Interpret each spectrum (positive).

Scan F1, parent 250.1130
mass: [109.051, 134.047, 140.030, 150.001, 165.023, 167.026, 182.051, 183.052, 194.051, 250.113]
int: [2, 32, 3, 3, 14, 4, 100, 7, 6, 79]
ann: [null, "C5H4N5+", null, null, "C6H5N4S+ (C5H11N lost)", null, "C6H8N5S+ (C5H8 lost)", null, "C7H8N5S+ (C4H8 lost)", "precursor"]
-> Ion C11H16N5S+, likely [M+H]+ of C11H15N5S; structure open. Estimated probability 0.98. Retention time: 3.2 min.
Chance of each structure for C11H15N5S [M+H]+: 0.34 N-(3-methylbut-2-enyl)-2-methylsulfanyl-7H-purin-6-amine, CSc1nc(NCC=C(C)C)c2[nH]cnc2n1 | 0.66 none of these

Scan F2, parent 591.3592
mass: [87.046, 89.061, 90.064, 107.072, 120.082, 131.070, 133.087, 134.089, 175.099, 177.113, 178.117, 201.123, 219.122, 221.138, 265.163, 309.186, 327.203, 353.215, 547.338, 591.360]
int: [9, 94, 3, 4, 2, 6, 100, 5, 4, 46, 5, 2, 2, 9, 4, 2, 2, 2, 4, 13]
ann: [null, "C4H9O2+", null, null, null, "C6H11O3+", "C6H13O3+", null, "C8H15O4+", "C8H17O4+", null, null, null, null, null, null, null, null, null, "precursor"]
-> Level 3: C26H54O14 | [M+H]+ | HO-PEG13-OH or isomer | OCCOCCOCCOCCOCCOCCOCCOCCOCCOCCOCCOCCOCCO. Retention time: 2.6 min.

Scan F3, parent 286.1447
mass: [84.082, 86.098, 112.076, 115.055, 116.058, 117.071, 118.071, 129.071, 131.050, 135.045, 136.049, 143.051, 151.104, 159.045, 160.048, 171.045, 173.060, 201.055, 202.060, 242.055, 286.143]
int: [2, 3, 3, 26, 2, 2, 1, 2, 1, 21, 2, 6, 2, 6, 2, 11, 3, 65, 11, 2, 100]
ann: [null, "C5H12N+", "C6H10NO+", "C9H7+", null, "C9H9+", null, null, "C9H7O+", "C8H7O2+", null, "C10H7O+", null, "C10H7O2+", null, "C11H7O2+", "C11H9O2+", "C12H9O3+ (C5H11N lost)", null, null, "precursor"]
-> C17H19NO3, [M+H]+: Piperine or an isomer (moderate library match). O=C(C=CC=Cc1ccc2c(c1)OCO2)N1CCCCC1. Retention time: 3.8 min.

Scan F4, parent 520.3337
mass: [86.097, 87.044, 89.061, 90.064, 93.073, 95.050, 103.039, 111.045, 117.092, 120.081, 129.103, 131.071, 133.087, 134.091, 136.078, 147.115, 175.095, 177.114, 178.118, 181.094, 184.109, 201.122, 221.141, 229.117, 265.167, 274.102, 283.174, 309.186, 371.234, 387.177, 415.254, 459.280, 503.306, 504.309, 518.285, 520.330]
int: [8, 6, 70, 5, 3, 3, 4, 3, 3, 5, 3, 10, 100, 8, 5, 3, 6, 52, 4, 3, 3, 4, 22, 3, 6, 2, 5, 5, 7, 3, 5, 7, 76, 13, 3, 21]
ann: [null, "C4H7O2+", "C4H9O2+", null, null, null, "C4H7O3+", null, null, null, null, "C6H11O3+", "C6H13O3+", null, null, null, null, null, null, null, null, null, "C13H19NO2+•", null, "C12H25O6+", null, null, null, null, null, "C18H39O10+", "C20H43O11+ (C2H7NO lost)", "C22H47O12+ (NH3 lost)", null, null, "precursor"]
-> The ion is C22H50NO12+. Estimated probability 1.00. Retention time: 2.6 min.

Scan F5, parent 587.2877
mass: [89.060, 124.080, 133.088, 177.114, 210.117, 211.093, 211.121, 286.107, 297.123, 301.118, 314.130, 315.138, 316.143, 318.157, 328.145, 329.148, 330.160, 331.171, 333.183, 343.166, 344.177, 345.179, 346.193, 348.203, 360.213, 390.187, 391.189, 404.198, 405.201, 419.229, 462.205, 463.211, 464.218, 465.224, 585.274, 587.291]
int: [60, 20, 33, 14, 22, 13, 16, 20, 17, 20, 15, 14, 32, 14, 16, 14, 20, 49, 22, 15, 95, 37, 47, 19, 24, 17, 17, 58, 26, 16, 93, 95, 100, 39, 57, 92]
ann: [null, null, null, null, "C14H14N2+•", "C6H15N2O6+", "C9H15N4O2+", null, "C14H19NO6+•", null, "C20H16N3O+", null, "C17H20N2O4+•", "C12H22N4O6+•", "C21H18N3O+", "C13H21N4O6+", "C21H20N3O+", "C23H23O2+", "C18H25N2O4+", "C19H23N2O4+", "C22H22N3O+", null, "C22H24N3O+", null, "C16H30N3O6+", "C28H24NO+", "C20H27N2O6+", "C24H26N3O3+", null, "C30H29NO+•", "C26H28N3O5+", "C26H29N3O5+•", "C26H30N3O5+", null, null, "precursor"]
-> Ion C33H39N4O6+, likely [M+H]+ of C33H38N4O6; structure open. Likely class: Tetrapyrroles and derivatives. Estimated probability 0.92. Retention time: 3.3 min.
Chance of each structure for C33H38N4O6 [M+H]+: 0.30 C=CC1=C(C)C(Cc2[nH]c(C=c3[nH]c(=CC4=NC(=O)C(C)C4=CC)c(C)c3CCC(=O)O)c(CCC(=O)O)c2C)NC1=O | 0.70 none of these

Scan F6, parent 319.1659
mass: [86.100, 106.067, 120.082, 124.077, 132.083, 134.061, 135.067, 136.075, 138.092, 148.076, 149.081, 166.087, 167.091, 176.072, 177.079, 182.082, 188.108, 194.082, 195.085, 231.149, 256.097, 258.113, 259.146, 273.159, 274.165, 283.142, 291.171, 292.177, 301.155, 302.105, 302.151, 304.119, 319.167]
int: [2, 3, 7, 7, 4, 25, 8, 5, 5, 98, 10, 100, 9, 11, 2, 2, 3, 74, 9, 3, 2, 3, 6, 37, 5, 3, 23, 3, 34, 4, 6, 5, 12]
ann: [null, null, "C8H10N+", "C7H10NO+", null, "C8H8NO+", null, null, "C8H12NO+", "C9H10NO+", null, "C9H12NO2+", null, "C10H10NO2+", null, null, null, "C10H12NO3+", null, null, null, null, "C15H19N2O2+ (C2H4O2 lost)", null, null, null, "C16H23N2O3+ (CO lost)", null, "C17H21N2O3+ (H2O lost)", null, null, null, "precursor"]
-> The ion is C17H23N2O4+. Estimated probability 1.00. Retention time: 2.8 min.

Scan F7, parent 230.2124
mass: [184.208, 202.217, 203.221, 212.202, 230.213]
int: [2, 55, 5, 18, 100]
ann: [null, "C12H28NO+ (CO lost)", null, "C13H26NO+ (H2O lost)", "precursor"]
-> Ion C13H28NO2+, likely [M+H]+ of C13H27NO2; structure open. Estimated probability 0.98. Retention time: 3.9 min.

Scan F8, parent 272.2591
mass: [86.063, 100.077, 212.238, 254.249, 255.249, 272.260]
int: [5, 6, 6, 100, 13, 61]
ann: [null, "C5H10NO+", "C14H30N+ (C2H4O2 lost)", "C16H32NO+ (H2O lost)", null, "precursor"]
-> Ion C16H34NO2+, likely [M+H]+ of C16H33NO2; structure open. Estimated probability 0.81. Retention time: 4.3 min.
Chance of each structure for C16H33NO2 [M+H]+: 0.11 CCCCCCCCCCCCN1CCOC(O)C1 (in silico) | 0.89 none of these

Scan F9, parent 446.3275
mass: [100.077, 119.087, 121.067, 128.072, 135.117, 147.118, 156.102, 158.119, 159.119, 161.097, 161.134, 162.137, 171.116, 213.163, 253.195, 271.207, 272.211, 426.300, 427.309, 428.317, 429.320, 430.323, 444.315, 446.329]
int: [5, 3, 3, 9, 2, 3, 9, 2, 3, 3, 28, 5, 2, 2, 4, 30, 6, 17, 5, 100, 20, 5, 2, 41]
ann: ["C5H10NO+", null, null, "C6H10NO2+", null, null, null, null, null, null, "C12H17+", null, null, null, null, "C19H27O+", null, null, null, "C27H42NO3+ (H2O lost)", null, null, null, "precursor"]
-> The ion is C27H44NO4+. Estimated probability 1.00. Retention time: 3.3 min.

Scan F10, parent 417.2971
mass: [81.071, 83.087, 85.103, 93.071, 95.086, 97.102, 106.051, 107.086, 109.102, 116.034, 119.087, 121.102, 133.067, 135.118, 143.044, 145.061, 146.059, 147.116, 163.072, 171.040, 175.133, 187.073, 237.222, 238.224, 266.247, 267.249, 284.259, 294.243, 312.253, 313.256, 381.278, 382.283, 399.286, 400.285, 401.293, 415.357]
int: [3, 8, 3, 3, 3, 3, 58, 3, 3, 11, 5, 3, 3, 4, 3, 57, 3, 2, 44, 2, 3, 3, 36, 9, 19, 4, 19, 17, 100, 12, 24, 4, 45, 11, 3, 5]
ann: [null, null, null, null, null, null, "C3H8NO3+", null, null, "C4H6NO3+", "C9H11+", null, null, "C10H15+", null, null, null, null, "C5H11N2O4+", null, null, null, "C16H29O+", null, null, null, "C17H34NO2+", "C18H32NO2+", "C18H34NO3+", null, "C21H37N2O4+ (2 H2O lost)", null, "C21H39N2O5+ (H2O lost)", null, null, null]
-> Ion C21H41N2O6+, likely [M+H]+ of C21H40N2O6; structure open. Estimated probability 0.97. Retention time: 4.4 min.
Chance of each structure for C21H40N2O6 [M+H]+: 0.20 CCCCCCCCCCCCCC(O)CC(=O)NCC(=O)NC(CO)C(=O)O (in silico) | 0.04 CC(C)CCCCCCCCCCC(O)CC(=O)NCC(=O)NC(CO)C(=O)O (in silico) | 0.76 none of these

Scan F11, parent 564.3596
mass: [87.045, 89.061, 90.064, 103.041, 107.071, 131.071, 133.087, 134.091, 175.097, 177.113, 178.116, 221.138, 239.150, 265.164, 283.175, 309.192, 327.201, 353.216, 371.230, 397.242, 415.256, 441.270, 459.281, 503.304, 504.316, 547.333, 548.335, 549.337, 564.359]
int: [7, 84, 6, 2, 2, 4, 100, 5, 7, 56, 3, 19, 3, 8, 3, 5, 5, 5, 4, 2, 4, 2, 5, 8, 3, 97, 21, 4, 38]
ann: ["C4H7O2+", "C4H9O2+", null, null, null, "C6H11O3+", "C6H13O3+", null, "C8H15O4+", "C8H17O4+", null, "C10H21O5+", null, null, null, "C14H29O7+", null, null, null, null, null, null, null, null, null, "C24H51O13+ (NH3 lost)", null, null, "precursor"]
-> Formula C24H50O13, ion [M+NH4]+. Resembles dodecaethylene glycol (C(COCCOCCOCCOCCOCCO)OCCOCCOCCOCCOCCOCCO) but not peak for peak; possibly an isomer. Retention time: 2.6 min.

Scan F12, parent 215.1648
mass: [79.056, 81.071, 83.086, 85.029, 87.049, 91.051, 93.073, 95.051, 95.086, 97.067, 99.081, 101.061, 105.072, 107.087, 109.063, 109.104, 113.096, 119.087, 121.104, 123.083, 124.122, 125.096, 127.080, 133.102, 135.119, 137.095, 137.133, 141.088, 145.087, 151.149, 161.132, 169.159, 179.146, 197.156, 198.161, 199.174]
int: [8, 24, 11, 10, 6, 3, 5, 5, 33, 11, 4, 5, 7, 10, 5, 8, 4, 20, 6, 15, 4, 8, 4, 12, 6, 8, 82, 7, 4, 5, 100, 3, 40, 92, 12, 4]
ann: ["C6H7+", null, "C6H11+", "C4H5O2+", null, null, null, null, "C7H11+", null, null, "C5H9O2+", null, "C8H11+", null, null, null, null, null, null, null, null, null, "C10H13+ (C2H10O3 lost)", null, null, "C10H17+ (C2H6O3 lost)", null, "C7H13O3+ (C5H10 lost)", "C11H19+ (CH2O2 + H2O lost)", "C12H17+ (3 H2O lost)", null, null, "C12H21O2+ (H2O lost)", null, null]
-> Ion C12H23O3+, likely [M+H]+ of C12H22O3; structure open. Estimated probability 0.98. Retention time: 3.9 min.

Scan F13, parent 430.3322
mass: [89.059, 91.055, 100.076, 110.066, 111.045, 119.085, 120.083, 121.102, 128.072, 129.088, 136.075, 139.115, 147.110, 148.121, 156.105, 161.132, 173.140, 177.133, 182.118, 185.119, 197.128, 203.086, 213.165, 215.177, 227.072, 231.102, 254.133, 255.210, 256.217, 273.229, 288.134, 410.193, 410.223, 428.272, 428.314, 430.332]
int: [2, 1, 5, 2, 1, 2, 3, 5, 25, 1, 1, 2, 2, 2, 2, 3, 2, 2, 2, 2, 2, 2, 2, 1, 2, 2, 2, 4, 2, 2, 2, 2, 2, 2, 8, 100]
ann: [null, "C7H7+", "C5H10NO+", null, "C6H7O2+", "C9H11+", null, "C9H13+", "C6H10NO2+", null, null, null, null, null, null, null, null, null, "C10H16NO2+", "C10H17O3+", null, "C16H11+", "C16H21+", null, null, "C14H15O3+", null, null, null, null, null, null, null, null, null, "precursor"]
-> The ion is C27H44NO3+. Estimated probability 0.97. Retention time: 3.1 min.

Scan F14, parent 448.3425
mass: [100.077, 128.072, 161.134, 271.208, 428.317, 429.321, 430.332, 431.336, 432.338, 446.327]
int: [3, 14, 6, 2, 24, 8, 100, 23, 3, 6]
ann: [null, "C6H10NO2+", "C12H17+", null, null, null, "C27H44NO3+ (H2O lost)", null, null, null]
-> The ion is C27H46NO4+. Estimated probability 1.00. Retention time: 3.1 min.

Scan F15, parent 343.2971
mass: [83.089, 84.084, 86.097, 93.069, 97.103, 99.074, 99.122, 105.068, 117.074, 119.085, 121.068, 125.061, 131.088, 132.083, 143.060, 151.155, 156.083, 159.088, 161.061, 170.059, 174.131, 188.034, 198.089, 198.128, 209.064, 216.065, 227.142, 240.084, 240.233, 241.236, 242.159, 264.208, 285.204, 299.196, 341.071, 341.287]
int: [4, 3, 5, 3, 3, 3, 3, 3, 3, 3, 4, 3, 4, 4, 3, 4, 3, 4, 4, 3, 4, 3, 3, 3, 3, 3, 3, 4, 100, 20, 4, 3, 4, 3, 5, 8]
ann: [null, null, "C5H12N+", null, null, null, null, null, null, null, null, null, null, null, null, null, null, null, null, null, null, null, null, null, null, null, null, null, "C15H30NO+", null, null, null, null, null, null, null]
-> The ion is C19H39N2O3+. Likely class: Carboxylic acids and derivatives. Estimated probability 0.97. Retention time: 3.6 min.

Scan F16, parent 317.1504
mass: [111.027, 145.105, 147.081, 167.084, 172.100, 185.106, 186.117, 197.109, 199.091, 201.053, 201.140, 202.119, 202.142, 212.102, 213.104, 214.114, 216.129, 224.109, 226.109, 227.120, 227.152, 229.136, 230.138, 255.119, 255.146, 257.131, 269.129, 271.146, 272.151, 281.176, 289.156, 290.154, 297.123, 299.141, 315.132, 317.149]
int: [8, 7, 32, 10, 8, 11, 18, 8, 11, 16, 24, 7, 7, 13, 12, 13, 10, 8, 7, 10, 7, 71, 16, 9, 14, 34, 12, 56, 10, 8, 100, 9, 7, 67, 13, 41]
ann: [null, null, "C10H11O+", null, null, null, "C12H14N2+•", "C13H13N2+", null, null, "C13H17N2+", null, null, null, "C13H13N2O+", null, null, "C15H14NO+ (C2H7NO3 lost)", "C11H16NO4+ (C6H5N lost)", "C14H15N2O+ (C3H6O3 lost)", null, "C14H17N2O+ (C3H4O3 lost)", null, null, null, "C15H17N2O2+ (C2H4O2 lost)", "C16H17N2O2+ (CH4O2 lost)", "C16H19N2O2+ (CH2O2 lost)", null, null, "C16H21N2O3+ (CO lost)", null, null, "C17H19N2O3+ (H2O lost)", null, "precursor"]
-> Ion C17H21N2O4+, likely [M+H]+ of C17H20N2O4; structure open. Estimated probability 0.81. Retention time: 3.1 min.

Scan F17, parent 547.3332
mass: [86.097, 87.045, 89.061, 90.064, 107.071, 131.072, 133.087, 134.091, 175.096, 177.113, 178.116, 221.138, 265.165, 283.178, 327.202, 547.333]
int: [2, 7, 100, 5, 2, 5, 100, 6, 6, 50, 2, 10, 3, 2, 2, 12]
ann: [null, "C4H7O2+", "C4H9O2+", null, null, "C6H11O3+", "C6H13O3+", null, null, "C8H17O4+", null, "C10H21O5+", null, null, null, "precursor"]
-> The ion is C24H51O13+. Estimated probability 0.99. Co-elutes with F11, which gives this ion as a fragment: possibly formed in the source. Retention time: 2.6 min.

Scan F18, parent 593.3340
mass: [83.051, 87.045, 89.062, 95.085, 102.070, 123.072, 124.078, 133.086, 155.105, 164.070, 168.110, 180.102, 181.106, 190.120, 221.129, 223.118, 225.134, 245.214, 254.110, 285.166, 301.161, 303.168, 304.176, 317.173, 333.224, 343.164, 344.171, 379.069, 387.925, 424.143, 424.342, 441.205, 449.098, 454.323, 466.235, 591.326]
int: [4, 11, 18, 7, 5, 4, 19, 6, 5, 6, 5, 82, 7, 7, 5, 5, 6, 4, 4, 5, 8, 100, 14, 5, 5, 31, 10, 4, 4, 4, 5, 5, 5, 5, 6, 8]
ann: [null, "C4H7O2+", null, null, null, null, null, null, null, null, null, "C8H12N4O+•", null, "C7H16N3O3+", "C12H17N2O2+", "C9H19O6+", "C9H21O6+", "C14H29O3+", null, "C22H21+", "C22H21O+", "C12H23N4O5+", null, "C14H25N2O6+", "C24H29O+", "C14H23N4O6+", "C14H24N4O6+•", null, null, null, null, "C24H29N2O6+", null, "C31H40N3+", "C26H32N3O5+", null]
-> Ion C33H45N4O6+, likely [M+H]+ of C33H44N4O6; structure open. Likely class: Tetrapyrroles and derivatives. Estimated probability 0.91. Retention time: 3.5 min.
Chance of each structure for C33H44N4O6 [M+H]+: 0.47 Urobilinogen, CCC1=C(C)C(Cc2[nH]c(Cc3[nH]c(CC4NC(=O)C(C)=C4CC)c(C)c3CCC(=O)O)c(CCC(=O)O)c2C)NC1=O | 0.14 CCC1=C(C)C(Cc2[nH]c(Cc3[nH]c(CC4NC(=O)C(CC)=C4C)c(C)c3CCC(=O)O)c(CCC(=O)O)c2C)NC1=O | 0.39 none of these

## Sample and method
Species: Homo sapiens
MS platform: maXis
Preparation in this study: Fecal extracts analysed by untargeted LC-MS/MS on a Bruker maXis qTOF mass spectrometer.
Run details: material: feces; plant types per week: fewer than 5; method: maXis qTOF LC-MS/MS
Data set: Feature-Based Molecular Networking Workshop - American Gut subset with metadata for plant consumption
Keywords: AMG, workshop, feature-based molecular networking
